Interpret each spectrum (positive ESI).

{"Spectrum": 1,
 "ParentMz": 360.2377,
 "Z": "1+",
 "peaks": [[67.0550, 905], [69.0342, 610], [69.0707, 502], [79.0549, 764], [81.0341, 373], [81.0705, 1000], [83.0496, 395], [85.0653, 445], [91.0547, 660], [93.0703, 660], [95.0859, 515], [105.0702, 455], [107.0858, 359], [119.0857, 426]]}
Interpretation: C18H34NO6+; most likely C18H30O6 as [M+NH4]+. No structure assigned. Estimated probability 0.97. tR 209 s.
Peak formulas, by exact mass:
67.0550: C5H7+
69.0342: C4H5O+
69.0707: C5H9+
79.0549: C6H7+
81.0341: C5H5O+
81.0705: C6H9+
83.0496: C5H7O+
85.0653: C5H9O+
91.0547: C7H7+
93.0703: C7H9+
95.0859: C7H11+
105.0702: C8H9+
107.0858: C8H11+
119.0857: C9H11+

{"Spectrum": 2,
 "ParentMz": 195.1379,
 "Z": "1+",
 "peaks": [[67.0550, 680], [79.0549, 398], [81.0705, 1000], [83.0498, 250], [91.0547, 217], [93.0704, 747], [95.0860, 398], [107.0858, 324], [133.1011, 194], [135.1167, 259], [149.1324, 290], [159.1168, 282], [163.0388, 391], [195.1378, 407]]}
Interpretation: Ion formula C12H19O2+; adduct and structure open. Estimated probability 1.00. tR 204 s.
Peak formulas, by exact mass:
67.0550: C5H7+
79.0549: C6H7+
81.0705: C6H9+
83.0498: C5H7O+
91.0547: C7H7+
93.0704: C7H9+
95.0860: C7H11+
107.0858: C8H11+ loss of C4H8O2
133.1011: C10H13+ loss of C2H6O2
135.1167: C10H15+ loss of C2H4O2
149.1324: C11H17+ loss of CH2O2
159.1168: C12H15+ loss of 2 H2O
195.1378: C12H19O2+ precursor

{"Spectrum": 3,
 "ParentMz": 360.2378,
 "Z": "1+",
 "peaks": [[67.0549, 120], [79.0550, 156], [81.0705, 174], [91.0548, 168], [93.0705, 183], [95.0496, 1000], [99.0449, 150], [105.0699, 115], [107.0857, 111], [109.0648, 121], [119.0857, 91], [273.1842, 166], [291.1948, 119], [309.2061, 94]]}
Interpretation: C18H34NO6+; most likely C18H30O6 as [M+NH4]+. No structure assigned. Estimated probability 0.98. tR 156 s.
Peak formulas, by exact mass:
67.0549: C5H7+
79.0550: C6H7+
81.0705: C6H9+
91.0548: C7H7+
93.0705: C7H9+
95.0496: C6H7O+
99.0449: C5H7O2+
105.0699: C8H9+
107.0857: C8H11+
109.0648: C7H9O+
119.0857: C9H11+

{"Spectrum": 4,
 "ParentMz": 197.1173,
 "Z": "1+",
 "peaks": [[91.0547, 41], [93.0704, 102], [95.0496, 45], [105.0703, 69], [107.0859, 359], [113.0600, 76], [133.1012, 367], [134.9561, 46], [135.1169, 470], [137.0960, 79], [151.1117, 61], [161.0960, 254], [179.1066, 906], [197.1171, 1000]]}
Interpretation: [M+H]+ of Loliolide (C11H16O3); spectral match. CC1(C)CC(O)CC2(C)OC(=O)C=C12. Class: Organoheterocyclic compounds / Benzofurans. tR 96 s.
Peak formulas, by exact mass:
91.0547: C7H7+
93.0704: C7H9+
95.0496: C6H7O+
105.0703: C8H9+ loss of C3H8O3
107.0859: C8H11+ loss of C3H6O3
113.0600: C6H9O2+ loss of C5H8O
133.1012: C10H13+ loss of CH2O2 + H2O
135.1169: C10H15+ loss of CH2O3
137.0960: C9H13O+ loss of C2H4O2
151.1117: C10H15O+ loss of CH2O2
161.0960: C11H13O+ loss of 2 H2O
179.1066: C11H15O2+ loss of H2O
197.1171: C11H17O3+ precursor

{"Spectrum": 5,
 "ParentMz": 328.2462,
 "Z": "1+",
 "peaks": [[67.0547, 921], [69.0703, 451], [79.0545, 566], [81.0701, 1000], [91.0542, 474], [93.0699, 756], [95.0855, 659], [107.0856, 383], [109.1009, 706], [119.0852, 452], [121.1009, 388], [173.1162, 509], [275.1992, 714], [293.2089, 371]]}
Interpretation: C18H34NO4+; most likely C18H30O4 as [M+NH4]+. No structure assigned. Estimated probability 0.91. tR 221 s.
Peak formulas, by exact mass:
67.0547: C5H7+
69.0703: C5H9+
79.0545: C6H7+
81.0701: C6H9+
91.0542: C7H7+
93.0699: C7H9+
95.0855: C7H11+
107.0856: C8H11+
109.1009: C8H13+
119.0852: C9H11+
121.1009: C9H13+

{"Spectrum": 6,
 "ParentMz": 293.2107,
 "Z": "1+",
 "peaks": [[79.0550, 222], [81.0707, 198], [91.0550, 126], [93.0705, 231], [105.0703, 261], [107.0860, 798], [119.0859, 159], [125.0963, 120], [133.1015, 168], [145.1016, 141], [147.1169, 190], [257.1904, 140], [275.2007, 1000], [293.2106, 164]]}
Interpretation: Ion formula C18H29O3+; adduct and structure open. Class: Fatty Acyls. Estimated probability 1.00. tR 181 s.
Peak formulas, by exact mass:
79.0550: C6H7+
81.0707: C6H9+
91.0550: C7H7+
93.0705: C7H9+
105.0703: C8H9+
107.0860: C8H11+
119.0859: C9H11+
125.0963: C8H13O+
133.1015: C10H13+
145.1016: C11H13+
147.1169: C11H15+
257.1904: C18H25O+ loss of 2 H2O
275.2007: C18H27O2+ loss of H2O
293.2106: C18H29O3+ precursor

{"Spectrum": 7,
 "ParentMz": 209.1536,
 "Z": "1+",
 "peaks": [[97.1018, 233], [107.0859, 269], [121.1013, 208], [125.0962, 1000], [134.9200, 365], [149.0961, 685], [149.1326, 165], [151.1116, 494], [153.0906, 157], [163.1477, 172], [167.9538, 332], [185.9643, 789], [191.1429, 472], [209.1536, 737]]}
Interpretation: Ion formula C13H21O2+; adduct and structure open. Estimated probability 1.00. tR 82 s.
Peak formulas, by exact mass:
97.1018: C7H13+
107.0859: C8H11+
121.1013: C9H13+ loss of C4H8O2
125.0962: C8H13O+ loss of C5H8O
149.0961: C10H13O+ loss of C3H8O
149.1326: C11H17+ loss of C2H4O2
151.1116: C10H15O+ loss of C3H6O
153.0906: C9H13O2+ loss of C4H8
163.1477: C12H19+ loss of CH2O2
191.1429: C13H19O+ loss of H2O
209.1536: C13H21O2+ precursor
Structure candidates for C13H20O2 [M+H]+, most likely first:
CC(=O)C=CC12OC1(C)CCCC2(C)C, p=19%
Theaspirone, CC1=CC(=O)CC(C)(C)C12CCC(C)O2, p=3%
other, p=78%

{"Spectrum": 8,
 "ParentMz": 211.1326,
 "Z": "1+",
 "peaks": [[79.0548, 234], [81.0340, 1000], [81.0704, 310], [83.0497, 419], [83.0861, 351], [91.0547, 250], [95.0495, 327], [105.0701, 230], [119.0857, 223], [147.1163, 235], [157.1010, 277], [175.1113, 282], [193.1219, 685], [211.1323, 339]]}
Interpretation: Ion formula C12H19O3+; adduct and structure open. Estimated probability 1.00. tR 120 s.
Peak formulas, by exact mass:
79.0548: C6H7+
81.0340: C5H5O+
81.0704: C6H9+
83.0497: C5H7O+
83.0861: C6H11+
91.0547: C7H7+
95.0495: C6H7O+
105.0701: C8H9+
119.0857: C9H11+ loss of C3H8O3
147.1163: C11H15+ loss of CH2O2 + H2O
157.1010: C12H13+ loss of 3 H2O
175.1113: C12H15O+ loss of 2 H2O
193.1219: C12H17O2+ loss of H2O
211.1323: C12H19O3+ precursor

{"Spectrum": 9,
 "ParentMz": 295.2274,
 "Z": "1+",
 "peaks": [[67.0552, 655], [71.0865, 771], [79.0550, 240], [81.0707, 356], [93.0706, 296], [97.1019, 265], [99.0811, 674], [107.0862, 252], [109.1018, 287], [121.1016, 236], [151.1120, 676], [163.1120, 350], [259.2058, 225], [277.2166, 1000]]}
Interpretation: Ion formula C18H31O3+; adduct and structure open. Estimated probability 1.00. tR 211 s.
Peak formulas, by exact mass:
67.0552: C5H7+
71.0865: C5H11+
79.0550: C6H7+
81.0707: C6H9+
93.0706: C7H9+
97.1019: C7H13+
99.0811: C6H11O+
107.0862: C8H11+
109.1018: C8H13+
121.1016: C9H13+
151.1120: C10H15O+
163.1120: C11H15O+
259.2058: C18H27O+ loss of 2 H2O
277.2166: C18H29O2+ loss of H2O

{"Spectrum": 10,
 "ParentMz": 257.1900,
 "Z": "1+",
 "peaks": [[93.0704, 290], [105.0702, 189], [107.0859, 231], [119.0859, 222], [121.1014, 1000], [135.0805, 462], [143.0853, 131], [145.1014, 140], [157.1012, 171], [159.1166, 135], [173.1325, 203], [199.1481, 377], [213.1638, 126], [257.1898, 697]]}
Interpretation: Ion formula C18H25O+; adduct and structure open. Class: Prenol lipids. Estimated probability 1.00. tR 206 s.
Peak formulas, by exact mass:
93.0704: C7H9+
105.0702: C8H9+
107.0859: C8H11+
119.0859: C9H11+
121.1014: C9H13+
135.0805: C9H11O+
143.0853: C11H11+
145.1014: C11H13+
157.1012: C12H13+
159.1166: C12H15+ loss of C6H10O
173.1325: C13H17+ loss of C5H8O
199.1481: C15H19+ loss of C3H6O
213.1638: C16H21+ loss of C2H4O
257.1898: C18H25O+ precursor

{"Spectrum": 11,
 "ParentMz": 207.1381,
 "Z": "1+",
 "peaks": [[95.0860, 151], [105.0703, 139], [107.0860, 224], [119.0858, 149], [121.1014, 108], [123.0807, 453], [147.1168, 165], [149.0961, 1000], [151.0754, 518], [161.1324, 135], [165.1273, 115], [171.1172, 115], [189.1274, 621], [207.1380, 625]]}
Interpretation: Ion formula C13H19O2+; adduct and structure open. Estimated probability 1.00. tR 106 s.
Peak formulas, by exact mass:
95.0860: C7H11+
105.0703: C8H9+
107.0860: C8H11+
119.0858: C9H11+ loss of C4H8O2
121.1014: C9H13+ loss of C4H6O2
123.0807: C8H11O+ loss of C5H8O
147.1168: C11H15+ loss of C2H4O2
149.0961: C10H13O+ loss of C3H6O
151.0754: C9H11O2+ loss of C4H8
161.1324: C12H17+ loss of CH2O2
165.1273: C11H17O+ loss of C2H2O
171.1172: C13H15+ loss of 2 H2O
189.1274: C13H17O+ loss of H2O
207.1380: C13H19O2+ precursor

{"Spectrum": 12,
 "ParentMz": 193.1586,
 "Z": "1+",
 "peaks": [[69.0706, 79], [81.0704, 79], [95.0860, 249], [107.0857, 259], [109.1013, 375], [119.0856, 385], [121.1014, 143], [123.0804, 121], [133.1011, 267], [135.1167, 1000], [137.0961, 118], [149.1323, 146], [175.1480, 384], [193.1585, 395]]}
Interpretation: Level 3: related to the [M+H-2H2O]+ ion of 12-Hydroxy lauric acid, O=C(O)CCCCCCCCCCCO, with +C (+12.0000 Da). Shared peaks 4, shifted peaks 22. That gives C13H21O+. The formula is firmer than the structure. tR 135 s.
Peak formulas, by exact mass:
69.0706: C5H9+
81.0704: C6H9+
95.0860: C7H11+ loss of C6H10O
107.0857: C8H11+ loss of C5H10O
109.1013: C8H13+ loss of C5H8O
119.0856: C9H11+ loss of C4H10O
121.1014: C9H13+ loss of C4H8O
123.0804: C8H11O+ loss of C5H10
133.1011: C10H13+ loss of C3H8O
135.1167: C10H15+ loss of C3H6O
137.0961: C9H13O+ loss of C4H8
149.1323: C11H17+ loss of C2H4O
175.1480: C13H19+ loss of H2O
193.1585: C13H21O+ precursor

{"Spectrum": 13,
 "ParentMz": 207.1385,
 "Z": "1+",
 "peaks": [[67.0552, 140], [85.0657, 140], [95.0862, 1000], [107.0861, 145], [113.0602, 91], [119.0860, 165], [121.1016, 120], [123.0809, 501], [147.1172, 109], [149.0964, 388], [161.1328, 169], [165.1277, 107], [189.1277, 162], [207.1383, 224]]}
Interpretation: Ion formula C13H19O2+; adduct and structure open. Estimated probability 1.00. tR 83 s.
Peak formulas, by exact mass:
67.0552: C5H7+
85.0657: C5H9O+
95.0862: C7H11+
107.0861: C8H11+
113.0602: C6H9O2+ loss of C7H10
119.0860: C9H11+ loss of C4H8O2
121.1016: C9H13+ loss of C4H6O2
123.0809: C8H11O+ loss of C5H8O
147.1172: C11H15+ loss of C2H4O2
149.0964: C10H13O+ loss of C3H6O
161.1328: C12H17+ loss of CH2O2
165.1277: C11H17O+ loss of C2H2O
189.1277: C13H17O+ loss of H2O
207.1383: C13H19O2+ precursor

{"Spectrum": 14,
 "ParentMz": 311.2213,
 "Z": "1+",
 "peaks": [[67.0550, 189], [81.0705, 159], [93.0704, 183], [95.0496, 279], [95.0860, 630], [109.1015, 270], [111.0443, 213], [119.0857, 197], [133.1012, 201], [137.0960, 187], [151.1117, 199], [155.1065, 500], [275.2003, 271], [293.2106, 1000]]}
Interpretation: Ion formula C18H31O4+; adduct and structure open. Estimated probability 1.00. tR 215 s.
Peak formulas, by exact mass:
67.0550: C5H7+
81.0705: C6H9+
93.0704: C7H9+
95.0496: C6H7O+
95.0860: C7H11+
109.1015: C8H13+
111.0443: C6H7O2+
119.0857: C9H11+
133.1012: C10H13+
137.0960: C9H13O+
151.1117: C10H15O+
155.1065: C9H15O2+
275.2003: C18H27O2+ loss of 2 H2O
293.2106: C18H29O3+ loss of H2O

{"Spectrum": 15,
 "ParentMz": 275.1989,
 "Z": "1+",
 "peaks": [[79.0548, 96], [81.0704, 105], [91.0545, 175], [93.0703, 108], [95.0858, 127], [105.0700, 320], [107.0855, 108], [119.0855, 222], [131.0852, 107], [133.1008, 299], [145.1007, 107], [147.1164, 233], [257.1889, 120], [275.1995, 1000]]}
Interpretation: Ion formula C18H27O2+; adduct and structure open. Class: Fatty Acyls. Estimated probability 1.00. tR 222 s.
Peak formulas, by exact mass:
79.0548: C6H7+
81.0704: C6H9+
91.0545: C7H7+
93.0703: C7H9+
95.0858: C7H11+
105.0700: C8H9+
107.0855: C8H11+
119.0855: C9H11+
131.0852: C10H11+
133.1008: C10H13+
145.1007: C11H13+
147.1164: C11H15+
275.1995: C18H27O2+ precursor

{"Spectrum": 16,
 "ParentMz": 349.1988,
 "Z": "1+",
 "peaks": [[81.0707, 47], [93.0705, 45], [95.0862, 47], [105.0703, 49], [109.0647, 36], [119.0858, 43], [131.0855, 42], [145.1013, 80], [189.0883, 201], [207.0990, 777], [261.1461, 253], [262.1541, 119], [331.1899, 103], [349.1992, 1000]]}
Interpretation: C18H30NaO5+; most likely C18H30O5 as [M+Na]+. No structure assigned. Estimated probability 0.93. tR 187 s.
Peak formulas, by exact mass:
81.0707: C6H9+
93.0705: C7H9+
95.0862: C7H11+
105.0703: C8H9+
109.0647: C7H9O+
119.0858: C9H11+
131.0855: C10H11+
145.1013: C11H13+
189.0883: C10H14NaO2+
207.0990: C10H16NaO3+
261.1461: C14H22NaO3+ loss of C4H8O2
331.1899: C18H28NaO4+ loss of H2O
349.1992: C18H30NaO5+ precursor

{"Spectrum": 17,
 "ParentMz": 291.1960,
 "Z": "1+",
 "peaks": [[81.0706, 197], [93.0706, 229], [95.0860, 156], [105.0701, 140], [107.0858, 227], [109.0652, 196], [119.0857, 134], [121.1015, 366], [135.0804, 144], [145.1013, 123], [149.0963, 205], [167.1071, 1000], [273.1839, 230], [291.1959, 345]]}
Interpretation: Ion formula C18H27O3+; adduct and structure open. Estimated probability 1.00. tR 148 s.
Peak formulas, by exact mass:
81.0706: C6H9+
93.0706: C7H9+
95.0860: C7H11+
105.0701: C8H9+
107.0858: C8H11+
109.0652: C7H9O+
119.0857: C9H11+
121.1015: C9H13+
135.0804: C9H11O+
145.1013: C11H13+
149.0963: C10H13O+
167.1071: C10H15O2+
273.1839: C18H25O2+ loss of H2O
291.1959: C18H27O3+ precursor

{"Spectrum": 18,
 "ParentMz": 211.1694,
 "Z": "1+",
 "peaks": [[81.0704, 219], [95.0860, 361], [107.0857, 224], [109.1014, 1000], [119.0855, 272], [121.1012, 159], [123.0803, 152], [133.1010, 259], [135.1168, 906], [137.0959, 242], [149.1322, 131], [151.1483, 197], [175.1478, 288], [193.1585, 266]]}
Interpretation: C13H23O2+; most likely C13H22O2 as [M+H]+. No structure assigned. Estimated probability 0.83. tR 136 s.
Peak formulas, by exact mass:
81.0704: C6H9+
95.0860: C7H11+
107.0857: C8H11+
109.1014: C8H13+
121.1012: C9H13+ loss of C4H10O2
123.0803: C8H11O+ loss of C5H12O
133.1010: C10H13+ loss of C3H10O2
135.1168: C10H15+ loss of C3H8O2
137.0959: C9H13O+ loss of C4H10O
149.1322: C11H17+ loss of C2H6O2
151.1483: C11H19+ loss of C2H4O2
175.1478: C13H19+ loss of 2 H2O
193.1585: C13H21O+ loss of H2O

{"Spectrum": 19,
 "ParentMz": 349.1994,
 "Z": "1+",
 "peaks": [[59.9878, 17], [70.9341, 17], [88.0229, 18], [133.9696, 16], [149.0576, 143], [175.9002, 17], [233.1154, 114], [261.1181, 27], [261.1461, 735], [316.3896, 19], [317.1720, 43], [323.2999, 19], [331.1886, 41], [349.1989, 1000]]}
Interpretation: C18H30NaO5+; most likely C18H30O5 as [M+Na]+. No structure assigned. Estimated probability 0.96. tR 146 s.
Peak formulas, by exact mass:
149.0576: C7H10NaO2+
233.1154: C12H18NaO3+
261.1461: C14H22NaO3+ loss of C4H8O2
317.1720: C17H26NaO4+ loss of CH4O
331.1886: C18H28NaO4+ loss of H2O
349.1989: C18H30NaO5+ precursor

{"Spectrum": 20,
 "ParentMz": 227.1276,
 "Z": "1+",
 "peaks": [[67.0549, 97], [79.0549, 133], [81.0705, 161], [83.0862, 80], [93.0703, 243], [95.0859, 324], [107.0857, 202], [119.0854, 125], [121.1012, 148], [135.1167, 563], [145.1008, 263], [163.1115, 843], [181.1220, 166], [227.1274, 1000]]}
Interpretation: C12H19O4+; most likely C12H18O4 as [M+H]+. No structure assigned. Estimated probability 0.91. tR 137 s.
Peak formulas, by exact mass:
67.0549: C5H7+
79.0549: C6H7+
81.0705: C6H9+
83.0862: C6H11+
93.0703: C7H9+
95.0859: C7H11+
107.0857: C8H11+
119.0854: C9H11+
121.1012: C9H13+
135.1167: C10H15+ loss of C2H4O4
145.1008: C11H13+ loss of CH6O4
163.1115: C11H15O+ loss of CH2O2 + H2O
181.1220: C11H17O2+ loss of CH2O2
227.1274: C12H19O4+ precursor

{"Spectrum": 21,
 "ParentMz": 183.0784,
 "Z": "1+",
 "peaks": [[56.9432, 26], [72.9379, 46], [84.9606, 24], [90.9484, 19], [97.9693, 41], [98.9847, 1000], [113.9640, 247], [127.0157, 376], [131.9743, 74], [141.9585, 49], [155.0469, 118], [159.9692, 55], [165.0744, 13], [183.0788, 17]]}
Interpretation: Best structure, with high confidence: Triethyl phosphate, CCOP(=O)(OCC)OCC (C6H15O4P, [M+H]+). Class: Organic phosphoric acids and derivatives. Estimated probability 0.97. tR 112 s.
Peak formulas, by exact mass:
98.9847: H4O4P+ loss of C6H12
127.0157: C2H8O4P+ loss of C4H8
155.0469: C4H12O4P+ loss of C2H4
183.0788: C6H16O4P+ precursor
Structure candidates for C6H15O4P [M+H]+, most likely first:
Triethyl phosphate, CCOP(=O)(OCC)OCC, p=97%
other, p=3%

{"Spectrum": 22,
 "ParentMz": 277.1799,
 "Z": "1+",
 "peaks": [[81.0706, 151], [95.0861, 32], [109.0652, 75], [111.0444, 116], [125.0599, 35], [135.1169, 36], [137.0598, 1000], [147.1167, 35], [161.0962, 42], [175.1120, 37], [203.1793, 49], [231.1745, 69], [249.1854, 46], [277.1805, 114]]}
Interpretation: Ion formula C17H25O3+; adduct and structure open. Estimated probability 1.00. tR 198 s.
Peak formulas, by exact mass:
81.0706: C6H9+
109.0652: C7H9O+
111.0444: C6H7O2+
137.0598: C8H9O2+
161.0962: C11H13O+
203.1793: C15H23+ loss of C2H2O3
231.1745: C16H23O+ loss of CH2O2
249.1854: C16H25O2+ loss of CO
277.1805: C17H25O3+ precursor

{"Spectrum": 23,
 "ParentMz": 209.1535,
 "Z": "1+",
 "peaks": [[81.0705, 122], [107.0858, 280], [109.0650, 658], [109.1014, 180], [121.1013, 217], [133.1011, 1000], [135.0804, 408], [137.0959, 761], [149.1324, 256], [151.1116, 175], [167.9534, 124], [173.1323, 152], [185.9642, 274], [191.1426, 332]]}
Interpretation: Ion formula C13H21O2+; adduct and structure open. Estimated probability 1.00. tR 134 s.
Peak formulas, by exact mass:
81.0705: C6H9+
107.0858: C8H11+
109.0650: C7H9O+
109.1014: C8H13+
121.1013: C9H13+ loss of C4H8O2
133.1011: C10H13+ loss of C3H8O2
135.0804: C9H11O+ loss of C4H10O
137.0959: C9H13O+ loss of C4H8O
149.1324: C11H17+ loss of C2H4O2
151.1116: C10H15O+ loss of C3H6O
173.1323: C13H17+ loss of 2 H2O
191.1426: C13H19O+ loss of H2O

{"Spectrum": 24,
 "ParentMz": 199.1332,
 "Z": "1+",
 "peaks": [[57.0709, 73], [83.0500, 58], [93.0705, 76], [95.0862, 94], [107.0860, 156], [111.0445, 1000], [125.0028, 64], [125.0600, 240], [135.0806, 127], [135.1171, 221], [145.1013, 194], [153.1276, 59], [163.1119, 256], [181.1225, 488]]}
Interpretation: Ion formula C11H19O3+; adduct and structure open. Estimated probability 1.00. tR 178 s.
Peak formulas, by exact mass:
57.0709: C4H9+
83.0500: C5H7O+
93.0705: C7H9+
95.0862: C7H11+
107.0860: C8H11+ loss of C3H8O3
111.0445: C6H7O2+ loss of C5H12O
125.0600: C7H9O2+ loss of C4H10O
135.0806: C9H11O+ loss of C2H8O2
135.1171: C10H15+ loss of CH2O2 + H2O
145.1013: C11H13+ loss of 3 H2O
153.1276: C10H17O+ loss of CH2O2
163.1119: C11H15O+ loss of 2 H2O
181.1225: C11H17O2+ loss of H2O

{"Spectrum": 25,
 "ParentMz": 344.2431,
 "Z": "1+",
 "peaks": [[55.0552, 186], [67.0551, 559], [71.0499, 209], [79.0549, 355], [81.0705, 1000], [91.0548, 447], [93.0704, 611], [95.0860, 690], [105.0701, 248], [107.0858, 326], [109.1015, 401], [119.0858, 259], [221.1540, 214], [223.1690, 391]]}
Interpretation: C18H34NO5+; most likely C18H30O5 as [M+NH4]+. No structure assigned. Estimated probability 0.96. tR 186 s.
Peak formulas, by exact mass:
55.0552: C4H7+
67.0551: C5H7+
71.0499: C4H7O+
79.0549: C6H7+
81.0705: C6H9+
91.0548: C7H7+
93.0704: C7H9+
95.0860: C7H11+
105.0701: C8H9+
107.0858: C8H11+
109.1015: C8H13+
119.0858: C9H11+
223.1690: C14H23O2+

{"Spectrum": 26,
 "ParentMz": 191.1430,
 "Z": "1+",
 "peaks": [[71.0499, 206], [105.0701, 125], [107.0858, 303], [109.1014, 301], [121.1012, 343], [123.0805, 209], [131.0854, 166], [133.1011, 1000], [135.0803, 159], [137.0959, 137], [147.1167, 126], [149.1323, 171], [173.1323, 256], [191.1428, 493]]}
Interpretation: Ion formula C13H19O+; adduct and structure open. Estimated probability 1.00. tR 133 s.
Peak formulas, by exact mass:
71.0499: C4H7O+
105.0701: C8H9+ loss of C5H10O
107.0858: C8H11+ loss of C5H8O
109.1014: C8H13+ loss of C5H6O
121.1012: C9H13+ loss of C4H6O
123.0805: C8H11O+ loss of C5H8
131.0854: C10H11+ loss of C3H8O
133.1011: C10H13+ loss of C3H6O
135.0803: C9H11O+ loss of C4H8
137.0959: C9H13O+ loss of C4H6
147.1167: C11H15+ loss of C2H4O
149.1323: C11H17+ loss of C2H2O
173.1323: C13H17+ loss of H2O
191.1428: C13H19O+ precursor

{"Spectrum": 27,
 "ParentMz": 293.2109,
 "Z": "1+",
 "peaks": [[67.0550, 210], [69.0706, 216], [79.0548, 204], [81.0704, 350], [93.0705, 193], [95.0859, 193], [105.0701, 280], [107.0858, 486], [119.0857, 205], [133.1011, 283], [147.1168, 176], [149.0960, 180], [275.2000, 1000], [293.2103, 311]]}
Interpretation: Ion formula C18H29O3+; adduct and structure open. Class: Fatty Acyls. Estimated probability 1.00. tR 154 s.
Peak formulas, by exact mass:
67.0550: C5H7+
69.0706: C5H9+
79.0548: C6H7+
81.0704: C6H9+
93.0705: C7H9+
95.0859: C7H11+
105.0701: C8H9+
107.0858: C8H11+
119.0857: C9H11+
133.1011: C10H13+
147.1168: C11H15+
149.0960: C10H13O+
275.2000: C18H27O2+ loss of H2O
293.2103: C18H29O3+ precursor

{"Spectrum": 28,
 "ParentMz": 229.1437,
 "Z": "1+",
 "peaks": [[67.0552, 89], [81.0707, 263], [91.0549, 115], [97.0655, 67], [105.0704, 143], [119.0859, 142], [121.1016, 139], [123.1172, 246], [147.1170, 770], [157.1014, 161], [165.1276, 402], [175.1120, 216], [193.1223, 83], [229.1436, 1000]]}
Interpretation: FA 12:2;O2, C12H20O4, [M+H]+ (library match). Only the carbons, unsaturation and extra oxygens of the chain are known. Compound class: fatty acid. tR 145 s.
Peak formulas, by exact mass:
67.0552: C5H7+
81.0707: C6H9+
91.0549: C7H7+
97.0655: C6H9O+
105.0704: C8H9+
119.0859: C9H11+
121.1016: C9H13+
123.1172: C9H15+
147.1170: C11H15+ loss of CH6O4
157.1014: C12H13+ loss of H8O4
165.1276: C11H17O+ loss of CH2O2 + H2O
175.1120: C12H15O+ loss of 3 H2O
193.1223: C12H17O2+ loss of 2 H2O
229.1436: C12H21O4+ precursor

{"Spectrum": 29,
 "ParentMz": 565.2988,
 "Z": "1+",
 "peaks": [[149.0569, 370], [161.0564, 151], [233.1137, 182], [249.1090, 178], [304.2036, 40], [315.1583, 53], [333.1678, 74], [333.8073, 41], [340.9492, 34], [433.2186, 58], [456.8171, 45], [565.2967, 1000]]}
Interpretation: Unassigned. tR 173 s.

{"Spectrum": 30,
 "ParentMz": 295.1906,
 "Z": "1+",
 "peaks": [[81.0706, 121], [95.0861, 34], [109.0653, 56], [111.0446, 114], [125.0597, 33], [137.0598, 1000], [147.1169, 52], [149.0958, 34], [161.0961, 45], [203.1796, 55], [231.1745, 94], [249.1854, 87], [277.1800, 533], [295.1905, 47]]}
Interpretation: C17H27O4+; most likely C17H26O4 as [M+H]+. No structure assigned. Estimated probability 0.85. tR 198 s.
Peak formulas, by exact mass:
81.0706: C6H9+
109.0653: C7H9O+
111.0446: C6H7O2+
137.0598: C8H9O2+
147.1169: C11H15+
161.0961: C11H13O+
203.1796: C15H23+ loss of C2H4O4
231.1745: C16H23O+ loss of CH2O2 + H2O
249.1854: C16H25O2+ loss of CH2O2
277.1800: C17H25O3+ loss of H2O
295.1905: C17H27O4+ precursor

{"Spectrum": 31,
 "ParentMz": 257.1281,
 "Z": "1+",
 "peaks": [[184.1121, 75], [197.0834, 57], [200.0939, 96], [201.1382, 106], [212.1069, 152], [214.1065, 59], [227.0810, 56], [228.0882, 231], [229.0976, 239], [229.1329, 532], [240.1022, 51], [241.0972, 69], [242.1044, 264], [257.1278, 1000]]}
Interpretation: Ion formula C15H17N2O2+; adduct and structure open. Estimated probability 1.00. tR 137 s.
Peak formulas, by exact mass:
184.1121: C13H14N+ loss of C2H3NO2
201.1382: C13H17N2+ loss of C2O2
212.1069: C14H14NO+ loss of CH3NO
227.0810: C13H11N2O2+ loss of C2H6
229.0976: C13H13N2O2+ loss of C2H4
229.1329: C14H17N2O+ loss of CO
240.1022: C15H14NO2+ loss of NH3
241.0972: C14H13N2O2+ loss of CH4
257.1278: C15H17N2O2+ precursor

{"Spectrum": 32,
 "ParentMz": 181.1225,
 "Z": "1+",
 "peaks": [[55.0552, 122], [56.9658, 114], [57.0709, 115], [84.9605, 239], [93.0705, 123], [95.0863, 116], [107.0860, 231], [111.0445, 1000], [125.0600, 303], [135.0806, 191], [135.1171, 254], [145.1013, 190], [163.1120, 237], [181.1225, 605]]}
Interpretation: Ion formula C11H17O2+; adduct and structure open. Estimated probability 1.00. tR 178 s.
Peak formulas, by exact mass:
55.0552: C4H7+
57.0709: C4H9+
93.0705: C7H9+ loss of C4H8O2
95.0863: C7H11+ loss of C4H6O2
107.0860: C8H11+ loss of C3H6O2
111.0445: C6H7O2+ loss of C5H10
125.0600: C7H9O2+ loss of C4H8
135.0806: C9H11O+ loss of C2H6O
135.1171: C10H15+ loss of CH2O2
145.1013: C11H13+ loss of 2 H2O
163.1120: C11H15O+ loss of H2O
181.1225: C11H17O2+ precursor

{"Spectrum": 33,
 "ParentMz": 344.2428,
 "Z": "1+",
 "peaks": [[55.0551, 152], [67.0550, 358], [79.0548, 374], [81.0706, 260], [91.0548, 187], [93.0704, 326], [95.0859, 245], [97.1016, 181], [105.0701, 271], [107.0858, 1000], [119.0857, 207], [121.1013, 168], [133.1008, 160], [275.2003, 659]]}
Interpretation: C18H34NO5+; most likely C18H30O5 as [M+NH4]+. No structure assigned. Estimated probability 0.95. tR 209 s.
Peak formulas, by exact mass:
55.0551: C4H7+
67.0550: C5H7+
79.0548: C6H7+
81.0706: C6H9+
91.0548: C7H7+
93.0704: C7H9+
95.0859: C7H11+
97.1016: C7H13+
105.0701: C8H9+
107.0858: C8H11+
119.0857: C9H11+
121.1013: C9H13+
133.1008: C10H13+

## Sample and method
Species: Alocasia macrorrhizos
Instrument: Q Exactive
Method: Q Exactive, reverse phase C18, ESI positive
Material: leaves
Extract: ethyl acetate (100%)
Dataset: sdiv ecometabolomics toydataset
Repository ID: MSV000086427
